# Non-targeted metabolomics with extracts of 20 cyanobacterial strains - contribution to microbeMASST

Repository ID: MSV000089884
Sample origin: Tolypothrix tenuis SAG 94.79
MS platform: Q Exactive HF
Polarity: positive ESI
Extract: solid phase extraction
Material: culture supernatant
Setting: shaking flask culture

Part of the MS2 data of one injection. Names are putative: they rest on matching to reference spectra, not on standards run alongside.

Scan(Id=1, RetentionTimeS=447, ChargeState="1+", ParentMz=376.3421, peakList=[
    (303.3207,5),
    (301.8931,4),
    (207.8325,4),
    (74.0970,100,"C4H12N+"),
    (57.0705,12,"C4H9+")
])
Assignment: Composition C21H46NO4+; not identified further. Confidence 0.90.

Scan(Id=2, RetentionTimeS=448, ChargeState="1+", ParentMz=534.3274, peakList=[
    (265.8191,5),
    (244.0791,10),
    (229.7894,5),
    (222.9428,8),
    (204.0864,54,"C8H14NO5+"),
    (186.0770,15,"C8H12NO4+"),
    (168.0654,29,"C8H10NO3+"),
    (144.0659,15,"C6H10NO3+"),
    (138.0548,65,"C7H8NO2+"),
    (133.0858,5,"C6H13O3+"),
    (126.0551,100,"C6H8NO2+"),
    (89.0602,9,"C4H9O2+"),
    (84.0448,36,"C4H6NO+"),
    (78.1070,5),
    (74.0971,11,"C4H12N+"),
    (73.0291,7,"C3H5O2+"),
    (55.9931,4)
])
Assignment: Composition C26H48NO10+; not identified further. Class: Organooxygen compounds. Confidence 0.99.

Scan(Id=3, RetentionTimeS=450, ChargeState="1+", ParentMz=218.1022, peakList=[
    (212.9530,11),
    (194.9429,41),
    (168.0660,9,"C8H10NO3+ loss of CH6O2"),
    (138.0552,100,"C7H8NO2+ loss of C2H8O3"),
    (131.1458,5),
    (126.0551,14,"C6H8NO2+ loss of C3H8O3"),
    (96.0449,16,"C5H6NO+"),
    (87.0835,5),
    (50.0126,6)
])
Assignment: Composition C9H16NO5+; not identified further. Confidence 1.00.

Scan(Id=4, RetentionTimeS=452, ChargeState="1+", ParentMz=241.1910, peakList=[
    (241.1917,72,"C13H25N2O2+ (precursor)"),
    (224.2781,9),
    (223.1316,9),
    (213.1963,65,"C12H25N2O+ loss of CO"),
    (168.1744,29,"C11H22N+ loss of C2H3NO2"),
    (154.1586,13,"C10H20N+ loss of C3H5NO2"),
    (137.0964,13,"C9H13O+"),
    (128.1068,28,"C7H14NO+"),
    (121.1014,13,"C9H13+"),
    (114.0914,11,"C6H12NO+"),
    (109.1016,8,"C8H13+"),
    (107.0854,7,"C8H11+"),
    (100.1125,100,"C6H14N+"),
    (95.0863,11,"C7H11+"),
    (93.0705,6,"C7H9+"),
    (86.0971,48,"C5H12N+"),
    (83.0858,8,"C6H11+"),
    (81.0705,5,"C6H9+"),
    (69.0702,6,"C5H9+")
])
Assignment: Likely formula C13H24N2O2 ([M+H]+, ion C13H25N2O2+). Confidence 0.97.
Structure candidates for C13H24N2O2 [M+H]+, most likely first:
  1-methyl-3,6-bis(2-methylpropyl)piperazine-2,5-dione, CC(C)CC1NC(=O)C(CC(C)C)N(C)C1=O: 35%
  CCC(C)C1NC(=O)C(CC(C)C)N(C)C1=O: 5%
  CCC(C)C1C(=O)NC(CC(C)C)C(=O)N1C: 5%
  other: 55%

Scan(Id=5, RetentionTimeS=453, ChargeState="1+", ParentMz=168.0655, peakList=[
    (138.0551,100,"C7H8NO2+ loss of CH2O"),
    (126.0552,22,"C6H8NO2+ loss of C2H2O"),
    (116.9664,2),
    (109.0286,2),
    (98.0605,10,"C5H8NO+ loss of C3H2O2"),
    (96.0449,59,"C5H6NO+ loss of C3H4O2"),
    (86.0604,2),
    (81.0339,3),
    (69.0340,4)
])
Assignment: Composition C8H10NO3+; not identified further. May be an in-source fragment. Confidence 1.00.

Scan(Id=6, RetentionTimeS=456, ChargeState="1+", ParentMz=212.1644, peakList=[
    (212.1644,93,"C12H22NO2+ (precursor)"),
    (184.1692,18),
    (167.1430,25,"C11H19O+ loss of CH3NO"),
    (166.1590,100,"C11H20N+ loss of CH2O2"),
    (159.1165,14,"C12H15+ loss of 2 H2O + NH3"),
    (149.1324,81,"C11H17+ loss of CH5NO2"),
    (125.1324,10,"C9H17+ loss of C3H5NO2"),
    (121.1012,16,"C9H13+ loss of C3H9NO2"),
    (114.0913,14,"C6H12NO+ loss of C6H10O"),
    (111.0806,21,"C7H11O+"),
    (110.0966,8,"C7H12N+"),
    (109.1017,12,"C8H13+"),
    (107.0858,38,"C8H11+"),
    (100.0759,16),
    (97.1016,12,"C7H13+"),
    (97.0652,21,"C6H9O+"),
    (95.0860,22,"C7H11+"),
    (93.0703,51,"C7H9+"),
    (86.0606,13),
    (83.0860,83,"C6H11+"),
    (81.0704,52,"C6H9+"),
    (79.0548,14,"C6H7+"),
    (71.0859,9,"C5H11+"),
    (71.0498,10,"C4H7O+"),
    (69.0705,71,"C5H9+"),
    (67.0548,33,"C5H7+"),
    (57.0705,18,"C4H9+"),
    (55.0549,17,"C4H7+")
])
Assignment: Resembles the [M+H-H2O]+ spectrum of Dodecanedioic acid (O=C(O)CCCCCCCCCCC(=O)O, m/z 213.1485); the precursor differs by +HN -O. Ion formula C12H22NO2+. Probably O replaced by NH (such as acid to amide); the site is not known. The scaffold is a hypothesis.

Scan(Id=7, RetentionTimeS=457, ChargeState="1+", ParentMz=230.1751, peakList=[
    (212.1865,8),
    (212.1646,100,"C12H22NO2+ loss of H2O"),
    (184.1695,8,"C11H22NO+ loss of CH2O2"),
    (167.1435,13,"C11H19O+ loss of CH5NO2"),
    (166.1591,40,"C11H20N+ loss of CH2O2 + H2O"),
    (159.1171,6,"C12H15+ loss of H9NO3"),
    (149.1323,28,"C11H17+ loss of CH7NO3"),
    (127.8992,4),
    (121.1009,5,"C9H13+"),
    (114.0914,5,"C6H12NO+"),
    (111.0812,10,"C7H11O+"),
    (107.0859,11,"C8H11+"),
    (100.0765,7,"C5H10NO+"),
    (97.1007,4),
    (97.0652,7,"C6H9O+"),
    (95.0864,4,"C7H11+"),
    (93.0703,10,"C7H9+"),
    (83.0859,22,"C6H11+"),
    (81.0704,20,"C6H9+"),
    (71.0857,4),
    (69.0706,14,"C5H9+"),
    (67.0551,8,"C5H7+"),
    (57.0706,6,"C4H9+")
])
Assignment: Likely formula C12H23NO3 ([M+H]+, ion C12H24NO3+). Class: Fatty Acyls. Confidence 0.96.
Structure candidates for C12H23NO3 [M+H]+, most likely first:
  12-amino-12-oxododecanoic acid, NC(=O)CCCCCCCCCCC(=O)O (in silico): 21%
  other: 79%

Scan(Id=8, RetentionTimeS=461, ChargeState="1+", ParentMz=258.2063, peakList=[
    (258.2062,7,"C14H28NO3+ (precursor)"),
    (241.1790,9),
    (240.1959,7,"C14H26NO2+ loss of H2O"),
    (228.0411,3),
    (192.2439,3),
    (161.1326,3),
    (151.1481,9,"C11H19+"),
    (109.1016,5,"C8H13+"),
    (95.0859,22,"C7H11+"),
    (85.0654,20,"C5H9O+"),
    (81.0704,12,"C6H9+"),
    (71.0403,3),
    (67.0544,4),
    (62.0607,100,"C2H8NO+"),
    (57.0706,10,"C4H9+")
])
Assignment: Likely formula C14H27NO3 ([M+H]+, ion C14H28NO3+). Confidence 0.95.
Structure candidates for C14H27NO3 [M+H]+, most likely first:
  CCC(=O)CCCCCCCCC(=O)NCCO (in silico): 15%
  CC(=O)CCCCCCCCCC(=O)NCCO (in silico): 4%
  other: 81%

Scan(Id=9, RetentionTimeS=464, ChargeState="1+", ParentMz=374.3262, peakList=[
    (338.2888,2),
    (303.3267,5),
    (114.0491,2),
    (89.8915,2),
    (82.9723,2),
    (74.0970,100,"C4H12N+"),
    (57.0706,11,"C4H9+")
])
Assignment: Composition C21H44NO4+; not identified further. Confidence 0.92.

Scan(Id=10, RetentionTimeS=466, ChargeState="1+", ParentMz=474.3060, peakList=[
    (306.8461,4),
    (303.3273,7),
    (217.9521,15),
    (217.9265,10),
    (204.0866,41,"C8H14NO5+"),
    (186.0755,10,"C8H12NO4+"),
    (184.9930,4),
    (178.1090,5),
    (168.0652,22,"C8H10NO3+"),
    (144.0660,14,"C6H10NO3+"),
    (138.0549,45,"C7H8NO2+"),
    (126.0551,100,"C6H8NO2+"),
    (84.0448,46,"C4H6NO+"),
    (74.0969,37,"C4H12N+"),
    (67.9986,4),
    (62.9071,4),
    (62.0254,4),
    (57.0705,5,"C4H9+")
])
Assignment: Composition C24H44NO8+; not identified further. Confidence 0.94.

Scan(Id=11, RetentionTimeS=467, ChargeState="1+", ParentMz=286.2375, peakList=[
    (271.9766,7),
    (258.9573,6),
    (221.9924,13),
    (76.0568,5),
    (74.0970,100,"C4H12N+"),
    (57.0705,9,"C4H9+")
])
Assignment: Composition C16H32NO3+; not identified further. Confidence 0.91.

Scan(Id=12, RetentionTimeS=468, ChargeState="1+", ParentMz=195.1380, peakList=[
    (195.1383,31,"C12H19O2+ (precursor)"),
    (177.1279,26,"C12H17O+ loss of H2O"),
    (159.1169,13,"C12H15+ loss of 2 H2O"),
    (153.0905,6,"C9H13O2+ loss of C3H6"),
    (149.1322,26,"C11H17+ loss of CH2O2"),
    (138.0669,6),
    (137.0961,100,"C9H13O+ loss of C3H6O"),
    (135.1168,19,"C10H15+ loss of C2H4O2"),
    (133.1013,8,"C10H13+ loss of C2H6O2"),
    (121.1015,75,"C9H13+ loss of C3H6O2"),
    (119.0856,17,"C9H11+ loss of C3H8O2"),
    (111.0807,19,"C7H11O+ loss of C5H8O"),
    (109.1013,17,"C8H13+ loss of C4H6O2"),
    (107.0861,23,"C8H11+ loss of C4H8O2"),
    (97.0651,7,"C6H9O+ loss of C6H10O"),
    (95.0861,18,"C7H11+"),
    (93.0703,34,"C7H9+"),
    (91.0545,8,"C7H7+"),
    (85.0653,15,"C5H9O+"),
    (83.0862,10,"C6H11+"),
    (83.0498,6,"C5H7O+"),
    (81.0704,36,"C6H9+"),
    (81.0344,5,"C5H5O+"),
    (79.0547,11,"C6H7+"),
    (69.0705,13,"C5H9+"),
    (67.0548,22,"C5H7+"),
    (57.0707,6,"C4H9+"),
    (55.9351,7)
])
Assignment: Composition C12H19O2+; not identified further. Confidence 1.00.

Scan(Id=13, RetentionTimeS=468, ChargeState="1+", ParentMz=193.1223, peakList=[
    (193.1222,85,"C12H17O2+ (precursor)"),
    (175.1480,12),
    (175.1116,71,"C12H15O+ loss of H2O"),
    (157.1012,57,"C12H13+ loss of 2 H2O"),
    (149.0960,56,"C10H13O+ loss of C2H4O"),
    (147.1167,65,"C11H15+ loss of CH2O2"),
    (137.0963,13,"C9H13O+ loss of C3H4O"),
    (133.1013,99,"C10H13+ loss of C2H4O2"),
    (131.0856,39,"C10H11+ loss of C2H6O2"),
    (129.0700,32,"C10H9+ loss of C2H8O2"),
    (121.1013,100,"C9H13+ loss of C3H4O2"),
    (119.0857,44,"C9H11+ loss of C3H6O2"),
    (111.0807,12,"C7H11O+ loss of C5H6O"),
    (109.0650,15,"C7H9O+ loss of C5H8O"),
    (107.0859,17,"C8H11+ loss of C4H6O2"),
    (107.0494,12,"C7H7O+ loss of C5H10O"),
    (105.0701,51,"C8H9+ loss of C4H8O2"),
    (97.0652,14,"C6H9O+ loss of C6H8O"),
    (95.0496,41,"C6H7O+ loss of C6H10O"),
    (93.0703,48,"C7H9+"),
    (91.0547,69,"C7H7+"),
    (85.0290,16,"C4H5O2+"),
    (83.0495,14,"C5H7O+"),
    (81.0704,52,"C6H9+"),
    (79.0548,44,"C6H7+"),
    (73.0289,21,"C3H5O2+"),
    (69.0704,25,"C5H9+"),
    (67.0548,52,"C5H7+")
])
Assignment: Composition C12H17O2+; not identified further. Confidence 1.00.

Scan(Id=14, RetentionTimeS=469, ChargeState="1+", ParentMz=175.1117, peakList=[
    (175.1119,100,"C12H15O+ (precursor)"),
    (158.0847,2),
    (157.1013,37,"C12H13+ loss of H2O"),
    (147.1168,22,"C11H15+ loss of CO"),
    (147.0802,8,"C10H11O+ loss of C2H4"),
    (142.0777,8,"C11H10+•"),
    (133.1014,21,"C10H13+ loss of C2H2O"),
    (133.0649,16,"C9H9O+ loss of C3H6"),
    (131.0858,20,"C10H11+ loss of C2H4O"),
    (129.0701,25,"C10H9+ loss of C2H6O"),
    (119.0858,28,"C9H11+ loss of C3H4O"),
    (117.0705,3,"C9H9+ loss of C3H6O"),
    (115.0547,3,"C9H7+ loss of C3H8O"),
    (107.0856,2,"C8H11+ loss of C4H4O"),
    (107.0495,12,"C7H7O+ loss of C5H8"),
    (105.0702,28,"C8H9+ loss of C4H6O"),
    (105.0338,3,"C7H5O+ loss of C5H10"),
    (97.0654,2),
    (95.0494,3,"C6H7O+ loss of C6H8"),
    (93.0702,6,"C7H9+ loss of C5H6O"),
    (91.0547,61,"C7H7+ loss of C5H8O"),
    (83.0495,3,"C5H7O+ loss of C7H8"),
    (81.0703,8,"C6H9+ loss of C6H6O"),
    (79.0548,13,"C6H7+ loss of C6H8O"),
    (69.0704,8,"C5H9+"),
    (67.0548,7,"C5H7+"),
    (55.0550,2),
    (55.0185,6,"C3H3O+")
])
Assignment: Composition C12H15O+; not identified further. Confidence 1.00. Possibly an in-source product of 13.

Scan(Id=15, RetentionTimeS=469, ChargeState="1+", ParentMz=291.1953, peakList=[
    (291.1951,47,"C18H27O3+ (precursor)"),
    (273.1848,83,"C18H25O2+ loss of H2O"),
    (255.1743,34),
    (175.1118,94,"C12H15O+"),
    (171.1169,41,"C13H15+"),
    (163.1117,44,"C11H15O+"),
    (161.0961,45,"C11H13O+"),
    (157.1013,33,"C12H13+"),
    (149.0961,68,"C10H13O+"),
    (147.1168,46,"C11H15+"),
    (145.1012,48,"C11H13+"),
    (133.1013,71,"C10H13+"),
    (131.0856,57,"C10H11+"),
    (123.0806,47,"C8H11O+"),
    (121.1014,58,"C9H13+"),
    (119.0858,61,"C9H11+"),
    (117.0701,39,"C9H9+"),
    (107.0858,58,"C8H11+"),
    (107.0495,53,"C7H7O+"),
    (105.0703,60,"C8H9+"),
    (97.0652,40,"C6H9O+"),
    (95.0860,53,"C7H11+"),
    (93.0703,73,"C7H9+"),
    (91.0547,68,"C7H7+"),
    (81.0704,100,"C6H9+"),
    (79.0548,66,"C6H7+"),
    (69.0705,64,"C5H9+"),
    (67.0549,56,"C5H7+")
])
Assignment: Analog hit: FA 18:4;O | [M+H-H2O]+ | delta +15.9949 | +O. Ion formula C18H27O3+. Suggests an extra oxygen (hydroxylated or oxidized form). The scaffold is a hypothesis.

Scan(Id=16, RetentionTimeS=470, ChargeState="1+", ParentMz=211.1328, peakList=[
    (211.1304,66),
    (175.1114,15,"C12H15O+ loss of 2 H2O"),
    (169.1009,21),
    (157.1012,24),
    (153.0909,67),
    (151.1115,29,"C10H15O+ loss of C2H4O2"),
    (149.0960,14,"C10H13O+ loss of C2H6O2"),
    (147.1167,31,"C11H15+ loss of CH2O2 + H2O"),
    (133.1012,30,"C10H13+ loss of C2H6O3"),
    (131.0855,23,"C10H11+ loss of C2H8O3"),
    (129.0700,24),
    (125.0961,20),
    (123.0806,100,"C8H11O+ loss of C4H8O2"),
    (121.1013,58,"C9H13+ loss of C3H6O3"),
    (119.0858,29,"C9H11+ loss of C3H8O3"),
    (111.0809,17),
    (111.0441,16),
    (107.0857,15,"C8H11+"),
    (105.0700,28,"C8H9+"),
    (95.0498,30,"C6H7O+"),
    (93.0703,21,"C7H9+"),
    (91.0546,41,"C7H7+"),
    (83.0496,14,"C5H7O+"),
    (81.0704,27,"C6H9+"),
    (79.0548,29,"C6H7+"),
    (71.0498,22,"C4H7O+"),
    (69.0703,15,"C5H9+"),
    (67.0548,32,"C5H7+")
])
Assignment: Level 3: C12H18O3 | [M+H]+ | Jasmonic acid or isomer | C(C=CCC)C1C(=O)CCC1CC(=O)O

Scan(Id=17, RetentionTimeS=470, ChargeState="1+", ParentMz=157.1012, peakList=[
    (157.1012,100,"C12H13+ (precursor)"),
    (155.0856,2),
    (144.9663,2),
    (142.0776,26,"C11H10+•"),
    (141.0699,2),
    (133.9740,3),
    (129.1027,2),
    (129.0700,70,"C10H9+ loss of C2H4"),
    (128.0618,6),
    (126.9553,2),
    (116.0623,2),
    (115.9643,5),
    (115.0547,8,"C9H7+ loss of C3H6"),
    (91.0547,13,"C7H7+ loss of C5H6"),
    (86.0970,2),
    (79.0548,4,"C6H7+ loss of C6H6"),
    (74.9380,2),
    (69.0705,2),
    (53.9397,3)
])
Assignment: Composition C12H13+; not identified further. Confidence 1.00. Possibly an in-source product of 13.

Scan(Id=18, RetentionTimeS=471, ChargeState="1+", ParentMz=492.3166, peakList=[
    (454.9420,2),
    (303.3441,2),
    (303.3119,3),
    (204.0867,45,"C8H14NO5+"),
    (186.0764,6,"C8H12NO4+"),
    (168.0654,12,"C8H10NO3+"),
    (144.0657,9,"C6H10NO3+"),
    (138.0551,49,"C7H8NO2+"),
    (126.0552,100,"C6H8NO2+"),
    (99.9822,2),
    (98.0604,4),
    (96.0452,3),
    (84.0450,36,"C4H6NO+"),
    (74.0972,12,"C4H12N+"),
    (66.0800,2),
    (61.0291,4,"C2H5O2+"),
    (60.0448,2)
])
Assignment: Composition C24H46NO9+; not identified further. Another ion of the same compound would help confirm this. Confidence 0.92.

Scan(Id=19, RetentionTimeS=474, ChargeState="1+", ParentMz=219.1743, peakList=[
    (219.1742,100,"C15H23O+ (precursor)"),
    (203.1429,20,"C14H19O+ loss of CH4"),
    (201.1636,8,"C15H21+ loss of H2O"),
    (201.0914,8),
    (186.0205,4),
    (175.1111,6),
    (173.1328,4,"C13H17+ loss of C2H6O"),
    (173.0959,5),
    (163.1119,5,"C11H15O+ loss of C4H8"),
    (161.1324,7,"C12H17+ loss of C3H6O"),
    (161.0970,6,"C11H13O+ loss of C4H10"),
    (159.1169,13,"C12H15+ loss of C3H8O"),
    (157.1010,8,"C12H13+ loss of C3H10O"),
    (149.0955,8,"C10H13O+ loss of C5H10"),
    (149.0596,20),
    (145.1014,8,"C11H13+ loss of C4H10O"),
    (137.0960,9,"C9H13O+ loss of C6H10"),
    (135.1169,5,"C10H15+ loss of C5H8O"),
    (133.1010,6,"C10H13+ loss of C5H10O"),
    (121.1013,11,"C9H13+ loss of C6H10O"),
    (119.0860,6,"C9H11+"),
    (109.1023,5,"C8H13+"),
    (107.0863,6,"C8H11+"),
    (105.0700,5,"C8H9+"),
    (95.0858,5,"C7H11+"),
    (93.0698,4,"C7H9+"),
    (81.0704,4,"C6H9+"),
    (69.0706,6,"C5H9+")
])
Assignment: Composition C15H23O+; not identified further. Confidence 1.00.

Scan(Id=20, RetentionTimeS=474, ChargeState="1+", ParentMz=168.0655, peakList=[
    (138.0550,100,"C7H8NO2+ loss of CH2O"),
    (126.0550,24,"C6H8NO2+ loss of C2H2O"),
    (116.9666,4),
    (98.0604,9,"C5H8NO+ loss of C3H2O2"),
    (96.0448,66,"C5H6NO+ loss of C3H4O2"),
    (81.0338,4),
    (70.0656,3),
    (69.0340,4,"C4H5O+ loss of C4H5NO2")
])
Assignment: Composition C8H10NO3+; not identified further. May be an in-source fragment. Confidence 1.00.

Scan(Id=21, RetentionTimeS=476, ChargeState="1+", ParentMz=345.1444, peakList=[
    (345.1438,19,"C18H21N2O5+ (precursor)"),
    (301.1546,100,"C17H21N2O3+ loss of CO2"),
    (300.1459,6),
    (286.1306,12),
    (285.1224,5),
    (269.1279,4),
    (241.1332,5,"C15H17N2O+"),
    (228.1515,2),
    (228.1257,45,"C14H16N2O+•"),
    (227.1180,14,"C14H15N2O+"),
    (219.9534,4),
    (214.1101,7),
    (213.1022,6,"C13H13N2O+")
])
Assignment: Tentative composition C18H21N2O5+. Confidence 0.65.

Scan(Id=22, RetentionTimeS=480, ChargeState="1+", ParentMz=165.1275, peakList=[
    (165.1275,92,"C11H17O+ (precursor)"),
    (147.1167,15,"C11H15+ loss of H2O"),
    (141.9797,11),
    (137.0966,2),
    (123.1170,4),
    (123.0806,5,"C8H11O+ loss of C3H6"),
    (121.1014,5,"C9H13+ loss of C2H4O"),
    (119.0856,8,"C9H11+ loss of C2H6O"),
    (118.9633,2),
    (109.1016,5,"C8H13+ loss of C3H4O"),
    (109.0651,23,"C7H9O+ loss of C4H8"),
    (107.0858,15,"C8H11+ loss of C3H6O"),
    (105.0701,5,"C8H9+ loss of C3H8O"),
    (95.0859,9,"C7H11+ loss of C4H6O"),
    (95.0496,100,"C6H7O+ loss of C5H10"),
    (91.0550,2),
    (83.0860,4,"C6H11+ loss of C5H6O"),
    (81.0703,6,"C6H9+ loss of C5H8O"),
    (69.0704,4),
    (67.0548,4),
    (55.0548,2)
])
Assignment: Composition C11H17O+; not identified further. Confidence 1.00.
